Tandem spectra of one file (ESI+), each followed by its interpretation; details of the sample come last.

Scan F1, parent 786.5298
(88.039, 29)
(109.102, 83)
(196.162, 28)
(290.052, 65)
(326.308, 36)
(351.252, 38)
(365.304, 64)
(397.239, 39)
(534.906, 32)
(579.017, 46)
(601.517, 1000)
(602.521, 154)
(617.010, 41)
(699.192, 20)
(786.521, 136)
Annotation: The ion is C42H77NO10P+. Likely class: Glycerophospholipids. (p = 1.00). RT 279 s. Collision energy 20.
Peak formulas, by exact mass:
  109.102: C8H13+
  365.304: C23H41O3+
  786.521: C42H77NO10P+ (precursor)

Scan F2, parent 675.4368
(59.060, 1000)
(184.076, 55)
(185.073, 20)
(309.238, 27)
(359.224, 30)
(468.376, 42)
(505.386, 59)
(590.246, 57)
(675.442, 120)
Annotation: Unassigned. RT 213 s. Collision energy 20.

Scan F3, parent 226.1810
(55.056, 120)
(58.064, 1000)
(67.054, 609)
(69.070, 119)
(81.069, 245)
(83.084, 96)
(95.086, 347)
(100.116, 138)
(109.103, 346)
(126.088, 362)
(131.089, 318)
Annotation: The ion is C13H24NO2+. (p = 0.97). RT 237 s. Collision energy 20.
Peak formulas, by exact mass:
  55.056: C4H7+
  58.064: C3H8N+
  67.054: C5H7+
  69.070: C5H9+
  81.069: C6H9+
  83.084: C6H11+
  95.086: C7H11+
  109.103: C8H13+
Possible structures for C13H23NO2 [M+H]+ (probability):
  0.18 2,2,6,6-Tetramethyl-4-piperidinyl methacrylate, C=C(C)C(=O)OC1CC(C)(C)NC(C)(C)C1
  0.82 something else

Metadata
Species named by the depositors: Mesocricetus auratus
MS platform: Agilent 6545 QTOF
Sample metadata: material: Brain; chromatography: Reversed phase; Agilent InfinityLab Poroshell 120 EC-C18 (100 x 3mm,2.7um)
Data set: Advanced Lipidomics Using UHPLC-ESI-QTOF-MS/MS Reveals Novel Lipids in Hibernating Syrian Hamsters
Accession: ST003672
